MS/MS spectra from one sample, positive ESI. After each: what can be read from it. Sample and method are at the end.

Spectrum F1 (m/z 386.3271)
60.0813:10[C3H10N+] 69.0703:3 81.0701:6[C6H9+] 83.0857:2 85.0286:100[C4H5O2+] 86.0320:4 89.0599:3 95.0856:9[C7H11+] 97.1013:3 105.0701:3 107.0859:2 109.1013:7[C8H13+] 111.1171:3 119.0859:4[C9H11+] 123.1171:3 133.1018:3 135.1172:3 144.1022:3 145.1017:2 147.1171:5[C11H15+] 149.1328:2 159.1171:3 161.1326:2 173.1329:3 175.1488:4 199.1490:4 207.1387:9[C13H19O2+] 227.1435:2 227.1795:2 241.1955:3 287.2003:3 327.2536:7[C19H35O4+ (C3H9N lost)] 328.2566:2 369.2792:18 370.2837:2 386.3268:40[C22H44NO4+ (precursor)]
-> [M+H]+ of CAR 15:0, C22H43NO4 (rule-based lipid annotation). Branching and the place of the chain on the backbone are not determined. It comes off at 4.9 min.

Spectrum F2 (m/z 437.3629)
67.0547:19[C5H7+] 69.0703:14[C5H9+] 79.0545:11[C6H7+] 81.0700:46[C6H9+] 83.0857:11[C6H11+] 91.8898:12 93.0700:24[C7H9+] 95.0856:43[C7H11+] 105.0701:15[C8H9+] 107.0857:20[C8H11+] 109.1014:38[C8H13+] 119.0859:14[C9H11+] 121.1015:27[C9H13+] 123.1171:36[C9H15+] 133.1015:26[C10H13+] 135.1173:33[C10H15+] 147.1171:29[C11H15+] 149.1329:31[C11H17+] 159.1168:12[C12H15+] 161.1329:28[C12H17+] 163.1482:19[C12H19+] 173.1329:11[C13H17+] 175.1485:24[C13H19+] 180.0812:18 189.1645:23[C14H21+] 190.0657:12 201.1645:26[C15H21+] 203.1803:18[C15H23+] 207.0920:50 215.1797:22[C16H23+] 235.0974:40 243.2110:18 257.2264:20 383.3317:17[C27H43O+ (3 H2O lost)] 401.3420:100[C27H45O2+ (2 H2O lost)] 402.3452:41
-> Likely formula C27H48O4 ([M+H]+, ion C27H49O4+). Likely class: Steroids and steroid derivatives. It comes off at 4.9 min.

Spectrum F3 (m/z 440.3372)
81.0701:7[C6H9+] 85.0286:3 93.0701:3 95.0856:5[C7H11+] 105.0701:5[C8H9+] 107.0857:6[C8H11+] 109.1012:5[C8H13+] 115.0756:7[C6H11O2+] 119.0858:3 121.1015:5[C9H13+] 131.0860:4 133.1015:6[C10H13+] 135.1172:4 145.1018:6[C11H13+] 147.1171:6[C11H15+] 159.1168:9[C12H15+] 161.1326:5[C12H17+] 165.0916:3 173.1329:3 185.1331:3 187.1488:3 199.1488:6[C15H19+] 209.1329:7[C16H17+] 213.1642:11[C16H21+] 227.1435:9[C16H19O+] 227.1792:6[C17H23+] 241.1952:3 259.1695:3 319.2420:11 337.2529:15[C24H33O+] 338.2565:4 368.3035:3 369.2791:100[C25H37O2+ (H9NO3 lost)] 370.2827:31 387.2899:37[C25H39O3+ (2 H2O + NH3 lost)] 388.2930:11
-> [M+NH4]+ of C25H42O5: Cholic Acid, Methyl Ester, COC(=O)CCC(C)C1CCC2C3C(O)CC4CC(O)CCC4(C)C3CC(O)C12C, or an isomer much like it. It comes off at 4.9 min.
Possible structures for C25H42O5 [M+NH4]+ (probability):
- Cholic Acid, Methyl Ester, COC(=O)CCC(C)C1CCC2C3C(O)CC4CC(O)CCC4(C)C3CC(O)C12C (28%)
- CC(CC(C)C1CCC2C3C(O)CC4CC(O)CCC4(C)C3CC(O)C12C)C(=O)O (6%)
- COC(=O)CCC(C)C1CC(O)C2C3C(O)CC4CC(O)CCC4(C)C3CCC12C (3%)
- none of these (63%)

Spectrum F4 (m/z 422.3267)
55.0548:5[C4H7+] 57.0341:3 60.0813:25[C3H10N+] 67.0546:16[C5H7+] 69.0703:7[C5H9+] 79.0546:4 81.0701:18[C6H9+] 82.0733:2 83.0857:3 85.0286:100[C4H5O2+] 86.0319:6 91.8900:5 93.0700:5[C7H9+] 95.0856:24[C7H11+] 97.0649:3 107.0857:4 109.1015:8[C8H13+] 119.0856:2 121.1014:4[C9H13+] 123.1171:5[C9H15+] 135.1172:4[C10H15+] 144.1023:6[C7H14NO2+] 147.1171:3 149.1327:3 155.0431:7 163.1120:3 195.1231:3 207.0923:15 230.0823:2 318.1209:2 333.2526:4 405.2375:5 410.1231:2 422.3267:47[C25H44NO4+ (precursor)]
-> Ion formula C25H44NO4+; adduct and structure open. Likely class: Fatty Acyls. It comes off at 5.0 min.

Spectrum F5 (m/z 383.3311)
67.0547:13[C5H7+] 69.0703:24[C5H9+] 79.0545:7[C6H7+] 81.0702:30[C6H9+] 83.0859:13[C6H11+] 85.0286:21 93.0701:8[C7H9+] 95.0856:27[C7H11+] 107.0859:9[C8H11+] 109.1014:22[C8H13+] 119.0861:16[C9H11+] 121.1016:11[C9H13+] 123.1172:10[C9H15+] 133.1017:15[C10H13+] 135.1174:20[C10H15+] 137.1330:9[C10H17+] 145.1017:15[C11H13+] 147.1174:12[C11H15+] 149.1327:10[C11H17+] 157.1013:9[C12H13+] 159.1172:18[C12H15+] 161.1330:13[C12H17+] 163.1482:7[C12H19+] 171.1173:10[C13H15+] 173.1329:14[C13H17+] 185.1331:9[C14H17+] 201.1647:8[C15H21+] 203.1805:8[C15H23+] 213.1643:18[C16H21+] 215.1799:16[C16H23+] 227.1802:20[C17H23+] 253.1960:12[C19H25+] 255.2119:13[C19H27+] 365.3204:100[C27H41+ (H2O lost)] 366.3237:34 383.3311:31[C27H43O+ (precursor)]
-> Ion formula C27H43O+; adduct and structure open. Likely class: Steroids and steroid derivatives. It comes off at 5.0 min.
Possible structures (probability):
- 7-dehydrodesmosterol, CC(C)=CCCC(C)C1CCC2C3=CC=C4CC(O)CCC4(C)C3CCC21C as [M+H]+ (30%)
- CC(C)=CCCC(C)C1CCC2C3C(O)CC4CC(O)CCC4(C)C3CC(O)C12C as [M+H-2H2O]+ (10%)
- 7alpha,25-dihydroxycholesterol, CC(CCCC(C)(C)O)C1CCC2C3C(O)C=C4CC(O)CCC4(C)C3CCC12C as [M+H-2H2O]+ (10%)
- CC(C)=CCCC(C)C1CCC2C3CC=C4CC(O)CCC4(C)C3CC(O)C12C as [M+H-H2O]+ (5%)
- none of these (45%)

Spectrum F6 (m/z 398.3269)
60.0812:13[C3H10N+] 85.0285:100[C4H5O2+] 86.0319:4 133.0611:3 144.1022:3 339.2533:3 398.3268:35[C23H44NO4+ (precursor)]
-> Ion formula C23H44NO4+; adduct and structure open. Likely class: Fatty Acyls. It comes off at 5.0 min.

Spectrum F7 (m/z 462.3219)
76.0396:17[C2H6NO2+] 81.0702:4 82.0711:4 93.0699:4[C7H9+] 97.0646:4 107.0858:6[C8H11+] 119.0859:17[C9H11+] 120.0892:8 136.0841:5 137.1331:5[C10H17+] 144.8380:5 151.0757:100[C9H11O2+] 152.0791:14 156.1660:5 161.0964:5[C11H13O+] 165.0919:5[C10H13O2+] 175.1123:11[C12H15O+] 189.1283:7[C13H17O+] 191.1073:12[C12H15O2+] 235.8572:4 323.1627:5 324.2535:5[C19H34NO3+] 342.0839:4 372.2997:5 377.8650:5
-> Likely formula C27H43NO5 ([M+H]+, ion C27H44NO5+). It comes off at 5.0 min.
Possible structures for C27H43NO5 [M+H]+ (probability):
- Cc1c(O)cc2c(c1C)OC(C)(CCCC(C)CCCC(C)CCC(=O)NCC(=O)O)CC2 (in silico) (20%)
- none of these (80%)

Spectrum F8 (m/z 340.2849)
57.0704:2 62.0605:100[C2H8NO+] 67.0547:4[C5H7+] 71.0859:20[C5H11+] 79.0544:4[C6H7+] 81.0701:7[C6H9+] 83.0860:3 85.0286:2 87.0442:3 90.9767:4 91.8888:4 93.0701:2 95.0856:7[C7H11+] 97.0650:3 99.0806:9[C6H11O+] 105.0700:3 109.1015:2 121.1015:5[C9H13+] 124.8320:2 135.1174:3 147.1172:10[C11H15+] 224.2010:3 243.2109:3 261.2216:3 279.2320:3 322.2743:71[C20H36NO2+ (H2O lost)] 323.2582:5[C20H35O3+ (NH3 lost)] 323.2779:16 340.2843:19[C20H38NO3+ (precursor)]
-> Ion formula C20H38NO3+; adduct and structure open. It comes off at 5.0 min.

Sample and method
Source: Homo sapiens
Acquired on: Q Exactive
Preparation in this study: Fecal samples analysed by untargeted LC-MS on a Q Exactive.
Sample: material: feces; clinical group: inflammatory bowel disease
Title: IBD Stool Samples Metabolomics
Repository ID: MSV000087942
